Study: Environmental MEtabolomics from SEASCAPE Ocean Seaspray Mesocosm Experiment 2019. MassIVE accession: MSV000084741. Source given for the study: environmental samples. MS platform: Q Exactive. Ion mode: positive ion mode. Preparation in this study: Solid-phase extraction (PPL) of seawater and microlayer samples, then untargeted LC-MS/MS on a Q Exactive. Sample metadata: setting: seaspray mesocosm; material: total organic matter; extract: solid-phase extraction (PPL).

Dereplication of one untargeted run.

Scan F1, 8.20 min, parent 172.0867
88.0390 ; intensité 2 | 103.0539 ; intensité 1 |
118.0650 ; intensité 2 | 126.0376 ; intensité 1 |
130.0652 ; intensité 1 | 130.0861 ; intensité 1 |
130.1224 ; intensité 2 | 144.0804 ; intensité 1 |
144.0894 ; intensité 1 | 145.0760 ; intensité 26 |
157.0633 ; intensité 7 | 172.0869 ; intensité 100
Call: Ion formula C10H10N3+; adduct and structure open.
Peaks:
172.0869 precursor
157.0633 C9H7N3+•
145.0760 C9H9N2+ (HCN lost)
130.0652 C9H8N+ (CH2N2 lost)
118.0650 C8H8N+ (C2H2N2 lost)

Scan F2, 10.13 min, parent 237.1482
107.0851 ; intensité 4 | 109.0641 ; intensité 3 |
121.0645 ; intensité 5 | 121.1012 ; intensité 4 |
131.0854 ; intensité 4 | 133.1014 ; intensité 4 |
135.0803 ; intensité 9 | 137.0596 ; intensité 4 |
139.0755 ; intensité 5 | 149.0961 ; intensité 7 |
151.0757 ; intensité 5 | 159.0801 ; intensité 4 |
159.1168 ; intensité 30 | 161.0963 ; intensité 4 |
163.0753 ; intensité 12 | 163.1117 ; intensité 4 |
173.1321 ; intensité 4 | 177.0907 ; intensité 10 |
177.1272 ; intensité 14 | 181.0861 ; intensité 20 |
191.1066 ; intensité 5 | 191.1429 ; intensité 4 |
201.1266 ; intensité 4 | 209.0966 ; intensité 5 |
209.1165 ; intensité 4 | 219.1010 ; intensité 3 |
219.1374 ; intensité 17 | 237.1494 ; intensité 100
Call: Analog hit: Zerumbone epoxide | CC1=CCCC2(C)OC2CC(C)(C)C=CC1=O | [M+H]+ | delta +1.9793 | +O -CH2. That gives C14H20O3 ([M+H]+). The link is tentative.
Peaks:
237.1494 precursor
219.1374 C14H19O2+ (H2O lost)
209.1165 C12H17O3+ (C2H4 lost)
201.1266 C14H17O+ (2 H2O lost)
191.1429 C13H19O+ (CH2O2 lost)
191.1066 C12H15O2+ (C2H6O lost)
181.0861 C10H13O3+ (C4H8 lost)
177.1272 C12H17O+ (C2H4O2 lost)
177.0907 C11H13O2+ (C3H8O lost)
173.1321 C13H17+ (CH2O2 + H2O lost)
163.1117 C11H15O+ (C3H6O2 lost)
163.0753 C10H11O2+ (C4H10O lost)
161.0963 C11H13O+ (C3H8O2 lost)
159.1168 C12H15+ (C2H6O3 lost)
159.0801 C11H11O+ (C3H10O2 lost)
151.0757 C9H11O2+ (C5H10O lost)
149.0961 C10H13O+ (C4H8O2 lost)
139.0755 C8H11O2+ (C6H10O lost)
137.0596 C8H9O2+
135.0803 C9H11O+
133.1014 C10H13+
131.0854 C10H11+
121.1012 C9H13+
121.0645 C8H9O+
109.0641 C7H9O+
107.0851 C8H11+

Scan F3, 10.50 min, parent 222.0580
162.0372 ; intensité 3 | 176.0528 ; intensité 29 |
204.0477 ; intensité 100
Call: Likely formula C11H11NO2S ([M+H]+, ion C11H12NO2S+).
Peaks:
204.0477 C11H10NOS+ (H2O lost)
176.0528 C10H10NS+ (CH2O2 lost)
Structure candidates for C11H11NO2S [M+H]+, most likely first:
0.25 4-(1,3-benzothiazol-2-yl)butanoic acid, O=C(O)CCCc1nc2ccccc2s1
0.75 other

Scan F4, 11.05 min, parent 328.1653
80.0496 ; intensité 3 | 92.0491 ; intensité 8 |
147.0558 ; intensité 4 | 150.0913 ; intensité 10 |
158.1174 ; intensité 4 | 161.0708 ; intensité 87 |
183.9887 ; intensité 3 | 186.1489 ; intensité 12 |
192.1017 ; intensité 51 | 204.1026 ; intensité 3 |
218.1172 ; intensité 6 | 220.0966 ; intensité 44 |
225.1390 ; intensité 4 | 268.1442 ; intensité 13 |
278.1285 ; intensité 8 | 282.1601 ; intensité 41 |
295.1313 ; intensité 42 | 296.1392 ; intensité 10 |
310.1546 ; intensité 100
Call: Likely formula C18H21N3O3 ([M+H]+, ion C18H22N3O3+).
Peaks:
310.1546 C18H20N3O2+ (H2O lost)
296.1392 C17H18N3O2+ (CH4O lost)
295.1313 C17H17N3O2+•
282.1601 C17H20N3O+ (CH2O2 lost)
278.1285 C17H16N3O+ (CH6O2 lost)
268.1442 C16H18N3O+ (C2H4O2 lost)
220.0966 C12H14NO3+
218.1172 C13H16NO2+
192.1017 C11H14NO2+
161.0708 C9H9N2O+
158.1174 C8H16NO2+
150.0913 C9H12NO+
92.0491 C6H6N+

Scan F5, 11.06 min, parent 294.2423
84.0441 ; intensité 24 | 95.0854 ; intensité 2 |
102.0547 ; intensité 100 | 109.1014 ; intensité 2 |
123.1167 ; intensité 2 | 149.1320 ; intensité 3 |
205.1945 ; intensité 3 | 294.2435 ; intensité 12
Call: Ion formula C18H32NO2+; adduct and structure open.
Peaks:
294.2435 precursor
102.0547 C4H8NO2+
84.0441 C4H6NO+

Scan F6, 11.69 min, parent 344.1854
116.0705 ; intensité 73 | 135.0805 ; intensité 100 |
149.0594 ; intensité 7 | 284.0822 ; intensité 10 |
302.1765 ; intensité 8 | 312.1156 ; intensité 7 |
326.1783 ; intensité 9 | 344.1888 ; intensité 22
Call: Ion formula C20H26NO4+; adduct and structure open.
Peaks:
344.1888 precursor
149.0594 C9H9O2+
135.0805 C9H11O+
116.0705 C5H10NO2+

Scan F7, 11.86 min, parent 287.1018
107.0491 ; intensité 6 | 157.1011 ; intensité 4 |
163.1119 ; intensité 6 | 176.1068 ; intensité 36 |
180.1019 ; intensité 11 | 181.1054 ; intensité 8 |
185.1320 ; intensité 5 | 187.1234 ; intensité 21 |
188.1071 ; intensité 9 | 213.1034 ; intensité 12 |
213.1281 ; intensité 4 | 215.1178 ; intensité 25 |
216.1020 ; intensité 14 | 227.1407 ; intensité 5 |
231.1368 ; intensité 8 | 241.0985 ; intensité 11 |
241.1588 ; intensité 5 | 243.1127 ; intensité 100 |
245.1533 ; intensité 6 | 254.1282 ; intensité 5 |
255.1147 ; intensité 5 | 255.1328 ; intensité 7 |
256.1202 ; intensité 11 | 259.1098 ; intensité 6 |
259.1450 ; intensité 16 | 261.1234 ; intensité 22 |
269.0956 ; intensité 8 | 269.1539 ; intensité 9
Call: Ion formula C15H15N2O4+; adduct and structure open.
Peaks:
243.1127 C14H15N2O2+ (CO2 lost)
216.1020 C13H14NO2+ (C2HNO2 lost)
215.1178 C13H15N2O+ (C2O3 lost)
188.1071 C12H14NO+ (C3HNO3 lost)
187.1234 C12H15N2+ (C3O4 lost)
157.1011 C12H13+
107.0491 C7H7O+

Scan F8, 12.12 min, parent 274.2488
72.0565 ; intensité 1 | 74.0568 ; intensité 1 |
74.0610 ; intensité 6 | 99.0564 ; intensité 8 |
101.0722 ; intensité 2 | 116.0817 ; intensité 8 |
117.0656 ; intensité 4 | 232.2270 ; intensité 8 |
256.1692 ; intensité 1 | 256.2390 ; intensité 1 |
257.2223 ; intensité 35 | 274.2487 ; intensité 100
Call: Likely formula C14H31N3O2 ([M+H]+, ion C14H32N3O2+).
Peaks:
274.2487 precursor
257.2223 C14H29N2O2+ (NH3 lost)
232.2270 C13H30NO2+ (CH2N2 lost)
117.0656 C4H9N2O2+
116.0817 C4H10N3O+
Structure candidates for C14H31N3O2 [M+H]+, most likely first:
0.48 2-(3-decoxy-2-hydroxypropyl)guanidine, CCCCCCCCCCOCC(O)CN=C(N)N
0.52 other

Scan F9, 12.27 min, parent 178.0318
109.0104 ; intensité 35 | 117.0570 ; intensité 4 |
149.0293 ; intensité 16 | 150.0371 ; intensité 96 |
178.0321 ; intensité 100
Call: Likely formula C9H7NOS ([M+H]+, ion C9H8NOS+). Likely class: Benzothiazoles.
Peaks:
178.0321 precursor
150.0371 C8H8NS+ (CO lost)
149.0293 C8H7NS+•
109.0104 C6H5S+ (C3H3NO lost)
Structure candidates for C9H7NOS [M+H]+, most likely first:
0.18 2-methyl-1,3-benzothiazole-5-carbaldehyde, Cc1nc2cc(C=O)ccc2s1
0.08 2-methyl-1,3-benzothiazole-6-carbaldehyde, Cc1nc2ccc(C=O)cc2s1
0.03 2-methyl-1,3-benzothiazole-7-carbaldehyde, Cc1nc2cccc(C=O)c2s1
0.71 other

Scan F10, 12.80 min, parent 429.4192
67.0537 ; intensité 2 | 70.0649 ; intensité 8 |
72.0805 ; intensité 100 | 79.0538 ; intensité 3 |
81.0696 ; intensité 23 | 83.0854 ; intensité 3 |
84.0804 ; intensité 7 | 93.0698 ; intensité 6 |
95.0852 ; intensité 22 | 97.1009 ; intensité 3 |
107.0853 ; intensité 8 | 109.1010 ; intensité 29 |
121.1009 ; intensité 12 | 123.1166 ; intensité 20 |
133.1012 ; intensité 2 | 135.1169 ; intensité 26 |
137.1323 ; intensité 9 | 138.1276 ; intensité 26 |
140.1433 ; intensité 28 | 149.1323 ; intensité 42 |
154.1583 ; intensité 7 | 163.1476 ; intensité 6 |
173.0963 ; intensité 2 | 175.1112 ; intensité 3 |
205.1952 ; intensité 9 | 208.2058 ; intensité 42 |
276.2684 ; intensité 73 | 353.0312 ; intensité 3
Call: Likely formula C29H52N2 ([M+H]+, ion C29H53N2+).
Peaks:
276.2684 C19H34N+
208.2058 C14H26N+
205.1952 C15H25+
163.1476 C12H19+
154.1583 C10H20N+
149.1323 C11H17+
140.1433 C9H18N+
138.1276 C9H16N+
137.1323 C10H17+
135.1169 C10H15+
123.1166 C9H15+
121.1009 C9H13+
109.1010 C8H13+
107.0853 C8H11+
95.0852 C7H11+
93.0698 C7H9+
84.0804 C5H10N+
81.0696 C6H9+
72.0805 C4H10N+
70.0649 C4H8N+
Structure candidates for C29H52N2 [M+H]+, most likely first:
0.12 CC(C)=CCCC(C)=CCCC(C)=CCNCCCCNCC=C(C)CCC=C(C)C (in silico)
0.09 CC(C)=CCNCCCCN(CC=C(C)C)CC1C(C)=CCC2C(C)(C)CCCC12C
0.79 other

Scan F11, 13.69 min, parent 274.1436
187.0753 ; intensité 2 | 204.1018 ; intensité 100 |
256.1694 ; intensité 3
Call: Ion formula C16H20NO3+; adduct and structure open.
Peaks:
204.1018 C12H14NO2+ (C4H6O lost)

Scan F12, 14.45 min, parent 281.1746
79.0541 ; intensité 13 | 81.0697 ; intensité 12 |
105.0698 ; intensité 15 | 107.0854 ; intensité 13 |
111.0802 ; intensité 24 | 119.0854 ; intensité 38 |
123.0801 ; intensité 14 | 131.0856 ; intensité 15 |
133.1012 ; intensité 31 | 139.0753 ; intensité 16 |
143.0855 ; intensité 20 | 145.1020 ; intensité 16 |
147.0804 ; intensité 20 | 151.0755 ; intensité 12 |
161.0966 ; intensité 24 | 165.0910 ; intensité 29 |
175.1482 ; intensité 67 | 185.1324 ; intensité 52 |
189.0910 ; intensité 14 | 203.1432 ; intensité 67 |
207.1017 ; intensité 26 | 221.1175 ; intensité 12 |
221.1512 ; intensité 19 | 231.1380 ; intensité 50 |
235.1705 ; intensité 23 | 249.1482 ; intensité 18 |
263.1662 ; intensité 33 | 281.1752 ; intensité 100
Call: Ion formula C16H25O4+; adduct and structure open.
Peaks:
281.1752 precursor
249.1482 C15H21O3+ (CH4O lost)
231.1380 C15H19O2+ (CH6O2 lost)
221.1175 C13H17O3+ (C3H8O lost)
207.1017 C12H15O3+ (C4H10O lost)
203.1432 C14H19O+ (C2H6O3 lost)
185.1324 C14H17+ (C2H8O4 lost)
175.1482 C13H19+
165.0910 C10H13O2+
161.0966 C11H13O+
151.0755 C9H11O2+
147.0804 C10H11O+
143.0855 C11H11+
139.0753 C8H11O2+
133.1012 C10H13+
131.0856 C10H11+
123.0801 C8H11O+
119.0854 C9H11+
111.0802 C7H11O+
107.0854 C8H11+
105.0698 C8H9+
81.0697 C6H9+
79.0541 C6H7+
